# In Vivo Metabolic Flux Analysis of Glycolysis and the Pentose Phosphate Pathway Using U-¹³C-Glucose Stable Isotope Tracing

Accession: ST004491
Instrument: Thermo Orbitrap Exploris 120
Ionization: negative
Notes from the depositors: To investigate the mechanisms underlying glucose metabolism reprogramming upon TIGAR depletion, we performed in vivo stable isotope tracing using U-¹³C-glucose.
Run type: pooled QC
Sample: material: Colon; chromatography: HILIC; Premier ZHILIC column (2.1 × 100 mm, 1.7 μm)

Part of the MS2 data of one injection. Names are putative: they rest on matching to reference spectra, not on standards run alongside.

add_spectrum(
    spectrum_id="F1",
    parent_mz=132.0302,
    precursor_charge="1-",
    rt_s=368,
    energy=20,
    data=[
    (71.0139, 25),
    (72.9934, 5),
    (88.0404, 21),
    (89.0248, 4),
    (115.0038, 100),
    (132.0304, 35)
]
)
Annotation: C4H7NO4, seen as [M-H]-; assigned to Aspartic acid, NC(CC(=O)O)C(=O)O. Confidence 0.95.
Candidates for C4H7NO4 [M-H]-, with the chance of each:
Aspartic acid, NC(CC(=O)O)C(=O)O: 0.95
not listed: 0.05
Peak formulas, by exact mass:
71.0139 C3H3O2- (CH3NO2 lost)
72.9934 C2HO3- (C2H5NO lost)
88.0404 C3H6NO2- (CO2 lost)
115.0038 C4H3O4- (NH3 lost)
132.0304 precursor

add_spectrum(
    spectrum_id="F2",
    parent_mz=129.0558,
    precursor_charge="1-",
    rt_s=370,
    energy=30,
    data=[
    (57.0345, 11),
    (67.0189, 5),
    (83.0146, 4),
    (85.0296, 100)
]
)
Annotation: Likely formula C6H10O3 ([M-H]-, ion C6H9O3-). Confidence 0.94.
Candidates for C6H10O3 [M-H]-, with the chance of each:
2-Oxohexanoic acid, CCCCC(=O)C(=O)O: 0.05
Sherry lactone, CC(O)C1CCC(=O)O1: 0.04
5-hydroxyhexane-2,3-dione, CC(=O)C(=O)CC(C)O (in silico): 0.03
not listed: 0.88
Peak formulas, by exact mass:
57.0345 C3H5O- (C3H4O2 lost)
67.0189 C4H3O- (C2H6O2 lost)
85.0296 C4H5O2- (C2H4O lost)

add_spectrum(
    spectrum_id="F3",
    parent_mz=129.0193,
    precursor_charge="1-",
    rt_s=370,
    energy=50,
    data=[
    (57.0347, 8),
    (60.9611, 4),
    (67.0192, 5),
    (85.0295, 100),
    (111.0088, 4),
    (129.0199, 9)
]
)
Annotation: The ion is C5H5O4-. Confidence 1.00.
Peak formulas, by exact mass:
57.0347 C3H5O- (C2O3 lost)
67.0192 C4H3O- (CH2O3 lost)
85.0295 C4H5O2- (CO2 lost)
129.0199 precursor

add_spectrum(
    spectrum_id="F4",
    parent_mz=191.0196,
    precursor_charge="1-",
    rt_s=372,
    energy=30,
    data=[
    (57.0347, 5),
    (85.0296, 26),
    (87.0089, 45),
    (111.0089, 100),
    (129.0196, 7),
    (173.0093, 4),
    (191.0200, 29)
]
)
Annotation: Putatively Citric acid (C6H8O7, [M-H]-): O=C(O)CC(O)(CC(=O)O)C(=O)O.
Peak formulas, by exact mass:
57.0347 C3H5O-
85.0296 C4H5O2-
87.0089 C3H3O3-
111.0089 C5H3O3- (CH4O4 lost)
129.0196 C5H5O4- (CH2O3 lost)
173.0093 C6H5O6- (H2O lost)
191.0200 precursor

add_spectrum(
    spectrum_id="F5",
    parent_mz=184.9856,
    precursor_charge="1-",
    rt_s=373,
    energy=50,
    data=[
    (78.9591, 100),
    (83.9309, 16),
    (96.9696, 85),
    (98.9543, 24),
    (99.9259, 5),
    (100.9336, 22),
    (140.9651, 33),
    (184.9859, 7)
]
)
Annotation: Likely formula C3H7O7P ([M-H]-, ion C3H6O7P-). Confidence 1.00.
Candidates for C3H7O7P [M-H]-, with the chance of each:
3-phosphoglyceric acid, O=C(O)C(O)COP(=O)(O)O: 0.30
2-phosphoglyceric acid, O=C(O)C(CO)OP(=O)(O)O: 0.20
phosphono 2,3-dihydroxypropanoate, O=C(OP(=O)(O)O)C(O)CO: 0.07
not listed: 0.43
Peak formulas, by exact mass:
78.9591 O3P-
96.9696 H2O4P- (C3H4O3 lost)
184.9859 precursor

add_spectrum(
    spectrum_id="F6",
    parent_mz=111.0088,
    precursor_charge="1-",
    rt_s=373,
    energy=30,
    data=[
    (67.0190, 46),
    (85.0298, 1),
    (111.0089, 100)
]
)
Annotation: Likely formula C5H4O3 ([M-H]-, ion C5H3O3-). Confidence 0.95.
Candidates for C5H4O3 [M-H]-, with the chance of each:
3-Furoic acid, O=C(O)c1ccoc1: 0.34
5-oxo-2H-furan-3-carbaldehyde, O=CC1=CC(=O)OC1: 0.08
2-Furoic acid, O=C(O)c1ccco1: 0.05
not listed: 0.53
Peak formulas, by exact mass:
67.0190 C4H3O- (CO2 lost)
111.0089 precursor

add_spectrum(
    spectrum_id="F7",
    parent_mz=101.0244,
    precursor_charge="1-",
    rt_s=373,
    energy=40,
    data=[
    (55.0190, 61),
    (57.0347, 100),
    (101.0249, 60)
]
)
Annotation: The ion is C4H5O3-. Confidence 0.99.
Peak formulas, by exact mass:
55.0190 C3H3O- (CH2O2 lost)
57.0347 C3H5O- (CO2 lost)
101.0249 precursor

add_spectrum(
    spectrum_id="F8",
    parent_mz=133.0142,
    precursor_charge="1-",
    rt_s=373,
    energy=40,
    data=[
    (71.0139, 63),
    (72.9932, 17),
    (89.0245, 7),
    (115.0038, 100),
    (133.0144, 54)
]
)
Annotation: The ion is C4H5O5-. Likely class: Hydroxy acids and derivatives. Confidence 1.00.
Peak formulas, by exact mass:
71.0139 C3H3O2- (CH2O3 lost)
72.9932 C2HO3- (C2H4O2 lost)
89.0245 C3H5O3- (CO2 lost)
115.0038 C4H3O4- (H2O lost)
133.0144 precursor

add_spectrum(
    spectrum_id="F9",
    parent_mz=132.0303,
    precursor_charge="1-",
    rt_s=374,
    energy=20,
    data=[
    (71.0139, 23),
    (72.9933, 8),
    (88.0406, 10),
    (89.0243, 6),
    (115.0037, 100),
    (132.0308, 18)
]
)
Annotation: C4H7NO4, seen as [M-H]-; assigned to Aspartic acid, NC(CC(=O)O)C(=O)O. Likely class: Carboxylic acids and derivatives. Confidence 0.95.
Candidates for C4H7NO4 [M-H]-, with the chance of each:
Aspartic acid, NC(CC(=O)O)C(=O)O: 0.95
not listed: 0.05
Peak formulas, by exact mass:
71.0139 C3H3O2- (CH3NO2 lost)
72.9933 C2HO3- (C2H5NO lost)
88.0406 C3H6NO2- (CO2 lost)
89.0243 C3H5O3- (HNCO lost)
115.0037 C4H3O4- (NH3 lost)
132.0308 precursor

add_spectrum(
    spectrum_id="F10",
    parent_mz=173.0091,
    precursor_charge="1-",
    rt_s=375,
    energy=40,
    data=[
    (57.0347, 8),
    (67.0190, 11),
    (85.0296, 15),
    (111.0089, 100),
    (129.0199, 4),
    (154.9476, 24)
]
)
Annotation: The ion is C6H5O6-. Likely class: Carboxylic acids and derivatives. Confidence 1.00.
Peak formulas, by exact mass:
57.0347 C3H5O-
67.0190 C4H3O-
85.0296 C4H5O2- (C2O4 lost)
111.0089 C5H3O3- (CH2O3 lost)

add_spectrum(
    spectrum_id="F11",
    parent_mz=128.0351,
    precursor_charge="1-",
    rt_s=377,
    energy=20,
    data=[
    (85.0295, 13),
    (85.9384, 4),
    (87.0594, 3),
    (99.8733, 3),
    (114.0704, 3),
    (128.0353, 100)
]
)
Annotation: The ion is C5H6NO3-. Confidence 0.92.
Peak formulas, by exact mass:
85.0295 C4H5O2- (HNCO lost)
128.0353 precursor

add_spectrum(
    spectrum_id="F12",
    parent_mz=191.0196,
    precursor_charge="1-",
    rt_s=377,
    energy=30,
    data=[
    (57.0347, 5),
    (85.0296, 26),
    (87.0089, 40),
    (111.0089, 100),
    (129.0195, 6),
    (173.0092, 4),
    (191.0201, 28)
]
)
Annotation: [M-H]-, C6H8O7, C(C(=O)O)C(O)(CC(=O)O)C(=O)O, Citric acid [level 2].
Peak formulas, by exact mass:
57.0347 C3H5O-
85.0296 C4H5O2-
87.0089 C3H3O3-
111.0089 C5H3O3- (CH4O4 lost)
129.0195 C5H5O4- (CH2O3 lost)
173.0092 C6H5O6- (H2O lost)
191.0201 precursor

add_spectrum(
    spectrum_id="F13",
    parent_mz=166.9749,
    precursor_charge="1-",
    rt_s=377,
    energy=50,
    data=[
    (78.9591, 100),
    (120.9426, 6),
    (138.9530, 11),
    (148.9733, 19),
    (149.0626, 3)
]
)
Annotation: Likely formula C3H5O6P ([M-H]-, ion C3H4O6P-). Confidence 0.95.
Candidates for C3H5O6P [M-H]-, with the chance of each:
Phosphoenolpyruvate, C=C(OP(=O)(O)O)C(=O)O: 0.23
phosphono 2-oxopropanoate, CC(=O)C(=O)OP(=O)(O)O: 0.05
phosphono prop-2-eneperoxoate, C=CC(=O)OOP(=O)(O)O: 0.04
not listed: 0.68
Peak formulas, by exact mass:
78.9591 O3P- (C3H4O3 lost)

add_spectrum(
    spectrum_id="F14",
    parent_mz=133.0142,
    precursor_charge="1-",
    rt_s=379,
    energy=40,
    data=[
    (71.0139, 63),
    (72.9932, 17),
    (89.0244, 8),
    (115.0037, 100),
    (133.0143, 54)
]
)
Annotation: Level 2: Malic acid | C4H6O5 | [M-H]- | O=C(O)CC(O)C(=O)O. (Organic acids and derivatives / Hydroxy acids and derivatives).
Peak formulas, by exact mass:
71.0139 C3H3O2- (CH2O3 lost)
72.9932 C2HO3- (C2H4O2 lost)
89.0244 C3H5O3- (CO2 lost)
115.0037 C4H3O4- (H2O lost)
133.0143 precursor

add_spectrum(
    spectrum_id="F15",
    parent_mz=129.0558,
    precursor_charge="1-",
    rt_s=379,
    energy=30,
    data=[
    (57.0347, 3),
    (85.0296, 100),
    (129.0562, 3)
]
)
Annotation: Likely formula C6H10O3 ([M-H]-, ion C6H9O3-). Confidence 0.94.
Candidates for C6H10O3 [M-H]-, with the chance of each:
2-Oxohexanoic acid, CCCCC(=O)C(=O)O: 0.26
4-methyl-2-oxopentanoic acid, CC(C)CC(=O)C(=O)O: 0.04
not listed: 0.70
Peak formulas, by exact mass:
85.0296 C4H5O2- (C2H4O lost)
129.0562 precursor

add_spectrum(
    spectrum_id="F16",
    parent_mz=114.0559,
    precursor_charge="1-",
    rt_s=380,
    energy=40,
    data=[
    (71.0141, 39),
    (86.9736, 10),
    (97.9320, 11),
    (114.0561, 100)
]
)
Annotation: The ion is C5H8NO2-. Confidence 0.97.
Peak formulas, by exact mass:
71.0141 C3H3O2- (C2H5N lost)
114.0561 precursor

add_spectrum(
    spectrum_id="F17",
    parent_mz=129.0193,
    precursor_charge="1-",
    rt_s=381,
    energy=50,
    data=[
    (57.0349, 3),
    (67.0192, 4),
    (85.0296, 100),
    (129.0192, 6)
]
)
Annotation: The ion is C5H5O4-. Confidence 0.99.
Peak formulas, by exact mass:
67.0192 C4H3O- (CH2O3 lost)
85.0296 C4H5O2- (CO2 lost)
129.0192 precursor

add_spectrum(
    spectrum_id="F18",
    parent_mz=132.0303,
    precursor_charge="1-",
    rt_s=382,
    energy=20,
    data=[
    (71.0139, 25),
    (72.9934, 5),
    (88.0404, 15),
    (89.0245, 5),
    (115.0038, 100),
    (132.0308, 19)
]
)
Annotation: C4H7NO4, seen as [M-H]-; assigned to Aspartic acid, NC(CC(=O)O)C(=O)O. Likely class: Carboxylic acids and derivatives. Confidence 0.95.
Candidates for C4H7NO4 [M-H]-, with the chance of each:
Aspartic acid, NC(CC(=O)O)C(=O)O: 0.95
not listed: 0.05
Peak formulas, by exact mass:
71.0139 C3H3O2- (CH3NO2 lost)
72.9934 C2HO3- (C2H5NO lost)
88.0404 C3H6NO2- (CO2 lost)
89.0245 C3H5O3- (HNCO lost)
115.0038 C4H3O4- (NH3 lost)
132.0308 precursor

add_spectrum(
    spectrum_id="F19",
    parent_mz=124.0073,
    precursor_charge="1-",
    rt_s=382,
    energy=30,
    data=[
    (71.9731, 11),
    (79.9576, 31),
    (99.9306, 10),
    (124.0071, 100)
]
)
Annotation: Likely formula C2H7NO3S ([M-H]-, ion C2H6NO3S-). Confidence 0.98.
Candidates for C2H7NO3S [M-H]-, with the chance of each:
Taurine, NCCS(=O)(=O)O: 0.48
N-hydroxyethanesulfonimidic acid, CCS(=O)(O)=NO: 0.05
dimethylsulfamic acid, CN(C)S(=O)(=O)O: 0.03
not listed: 0.44

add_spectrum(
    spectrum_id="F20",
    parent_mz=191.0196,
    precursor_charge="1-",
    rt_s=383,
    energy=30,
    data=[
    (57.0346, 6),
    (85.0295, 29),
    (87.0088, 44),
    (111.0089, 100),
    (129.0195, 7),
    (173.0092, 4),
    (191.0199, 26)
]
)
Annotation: [M-H]- of Citric acid (C6H8O7); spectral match. O=C(O)CC(O)(CC(=O)O)C(=O)O.
Peak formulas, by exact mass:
57.0346 C3H5O-
85.0295 C4H5O2-
87.0088 C3H3O3-
111.0089 C5H3O3- (CH4O4 lost)
129.0195 C5H5O4- (CH2O3 lost)
173.0092 C6H5O6- (H2O lost)
191.0199 precursor

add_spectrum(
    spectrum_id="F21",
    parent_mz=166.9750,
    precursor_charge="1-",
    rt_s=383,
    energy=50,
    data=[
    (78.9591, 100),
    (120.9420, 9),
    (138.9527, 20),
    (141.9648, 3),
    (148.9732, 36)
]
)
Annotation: Likely formula C3H5O6P ([M-H]-, ion C3H4O6P-). Confidence 0.95.
Candidates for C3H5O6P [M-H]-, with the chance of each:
Phosphoenolpyruvate, C=C(OP(=O)(O)O)C(=O)O: 0.23
phosphono 2-oxopropanoate, CC(=O)C(=O)OP(=O)(O)O: 0.05
phosphono prop-2-eneperoxoate, C=CC(=O)OOP(=O)(O)O: 0.04
not listed: 0.68
Peak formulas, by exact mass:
78.9591 O3P- (C3H4O3 lost)

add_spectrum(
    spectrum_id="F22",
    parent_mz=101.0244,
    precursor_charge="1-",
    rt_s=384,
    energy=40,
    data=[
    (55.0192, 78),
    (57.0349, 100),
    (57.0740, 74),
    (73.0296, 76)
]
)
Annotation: The ion is C4H5O3-. Confidence 1.00.
Peak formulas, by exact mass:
55.0192 C3H3O- (CH2O2 lost)
57.0349 C3H5O- (CO2 lost)
73.0296 C3H5O2- (CO lost)

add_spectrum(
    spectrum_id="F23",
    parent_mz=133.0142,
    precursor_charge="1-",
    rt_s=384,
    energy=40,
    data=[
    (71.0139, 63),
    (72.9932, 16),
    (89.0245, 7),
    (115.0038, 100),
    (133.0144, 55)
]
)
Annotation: The ion is C4H5O5-. Confidence 1.00.
Peak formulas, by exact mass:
71.0139 C3H3O2- (CH2O3 lost)
72.9932 C2HO3- (C2H4O2 lost)
89.0245 C3H5O3- (CO2 lost)
115.0038 C4H3O4- (H2O lost)
133.0144 precursor

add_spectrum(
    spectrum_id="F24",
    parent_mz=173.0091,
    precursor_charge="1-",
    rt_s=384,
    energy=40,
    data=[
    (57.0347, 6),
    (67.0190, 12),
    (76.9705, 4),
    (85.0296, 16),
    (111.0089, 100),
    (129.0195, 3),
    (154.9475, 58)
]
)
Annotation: Likely formula C6H6O6 ([M-H]-, ion C6H5O6-). Likely class: Carboxylic acids and derivatives. Confidence 0.96.
Candidates, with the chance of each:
Aconitic acid, O=C(O)C=C(CC(=O)O)C(=O)O as [M-H]-: 0.30
Citric acid, O=C(O)CC(O)(CC(=O)O)C(=O)O as [M-H-H2O]-: 0.06
4-hydroxy-2,6-dioxooxane-4-carboxylic acid, O=C1CC(O)(C(=O)O)CC(=O)O1 as [M-H]- (in silico): 0.04
3,4-dihydroxyhexa-2,4-dienedioic acid, O=C(O)C=C(O)C(O)=CC(=O)O as [M-H]-: 0.04
5-oxooxolane-2,3-dicarboxylic acid, O=C1CC(C(=O)O)C(C(=O)O)O1 as [M-H]-: 0.04
not listed: 0.52
Peak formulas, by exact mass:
57.0347 C3H5O-
67.0190 C4H3O-
85.0296 C4H5O2- (C2O4 lost)
111.0089 C5H3O3- (CH2O3 lost)

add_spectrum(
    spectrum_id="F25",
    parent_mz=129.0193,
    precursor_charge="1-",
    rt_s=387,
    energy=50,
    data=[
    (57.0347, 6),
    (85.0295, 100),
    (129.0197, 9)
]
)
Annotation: The ion is C5H5O4-. Confidence 1.00.
Peak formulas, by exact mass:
57.0347 C3H5O- (C2O3 lost)
85.0295 C4H5O2- (CO2 lost)
129.0197 precursor

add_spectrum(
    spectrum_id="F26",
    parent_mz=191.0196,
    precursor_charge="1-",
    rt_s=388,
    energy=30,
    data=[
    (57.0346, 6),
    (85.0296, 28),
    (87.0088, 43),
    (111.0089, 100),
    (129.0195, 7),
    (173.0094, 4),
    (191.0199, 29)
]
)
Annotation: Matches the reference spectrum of Citric acid. Formula C6H8O7, ion [M-H]-, structure O=C(O)CC(O)(CC(=O)O)C(=O)O. Class: Organic acids and derivatives / Carboxylic acids and derivatives.
Peak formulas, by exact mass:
57.0346 C3H5O-
85.0296 C4H5O2-
87.0088 C3H3O3-
111.0089 C5H3O3- (CH4O4 lost)
129.0195 C5H5O4- (CH2O3 lost)
173.0094 C6H5O6- (H2O lost)
191.0199 precursor

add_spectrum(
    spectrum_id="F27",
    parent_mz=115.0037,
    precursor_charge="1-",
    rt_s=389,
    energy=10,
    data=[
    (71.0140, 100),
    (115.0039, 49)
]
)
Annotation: Likely formula C4H4O4 ([M-H]-, ion C4H3O4-). Confidence 0.98.
Candidates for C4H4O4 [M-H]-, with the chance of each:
Fumaric acid, O=C(O)C=CC(=O)O: 0.47
2-methyl-3-oxooxirane-2-carboxylic acid, CC1(C(=O)O)OC1=O: 0.06
3-hydroxy-4-oxobut-2-enoic acid, O=CC(O)=CC(=O)O: 0.06
not listed: 0.41
Peak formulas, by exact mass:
71.0140 C3H3O2- (CO2 lost)
115.0039 precursor

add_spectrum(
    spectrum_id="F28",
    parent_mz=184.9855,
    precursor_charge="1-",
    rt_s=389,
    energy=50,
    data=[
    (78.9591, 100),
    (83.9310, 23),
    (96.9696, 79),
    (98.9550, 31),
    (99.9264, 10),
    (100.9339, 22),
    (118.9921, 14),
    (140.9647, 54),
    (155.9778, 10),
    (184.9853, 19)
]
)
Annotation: Likely formula C3H7O7P ([M-H]-, ion C3H6O7P-). Confidence 1.00.
Candidates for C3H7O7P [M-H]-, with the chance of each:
3-phosphoglyceric acid, O=C(O)C(O)COP(=O)(O)O: 0.30
2-phosphoglyceric acid, O=C(O)C(CO)OP(=O)(O)O: 0.20
phosphono 2,3-dihydroxypropanoate, O=C(OP(=O)(O)O)C(O)CO: 0.07
not listed: 0.43
Peak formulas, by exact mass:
78.9591 O3P-
96.9696 H2O4P- (C3H4O3 lost)
184.9853 precursor

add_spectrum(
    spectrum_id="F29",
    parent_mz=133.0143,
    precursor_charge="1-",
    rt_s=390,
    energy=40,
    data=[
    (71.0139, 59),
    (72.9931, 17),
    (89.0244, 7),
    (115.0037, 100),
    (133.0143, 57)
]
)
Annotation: [M-H]- of Malic acid (C4H6O5); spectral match. O=C(O)CC(O)C(=O)O. Compound class: Organic acids and derivatives > Hydroxy acids and derivatives.
Peak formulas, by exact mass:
71.0139 C3H3O2- (CH2O3 lost)
72.9931 C2HO3- (C2H4O2 lost)
89.0244 C3H5O3- (CO2 lost)
115.0037 C4H3O4- (H2O lost)
133.0143 precursor

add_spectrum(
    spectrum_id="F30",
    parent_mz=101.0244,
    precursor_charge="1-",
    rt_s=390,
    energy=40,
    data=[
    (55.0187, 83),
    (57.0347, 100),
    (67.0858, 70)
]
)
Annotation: The ion is C4H5O3-. Confidence 0.99.
Peak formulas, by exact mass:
55.0187 C3H3O- (CH2O2 lost)
57.0347 C3H5O- (CO2 lost)
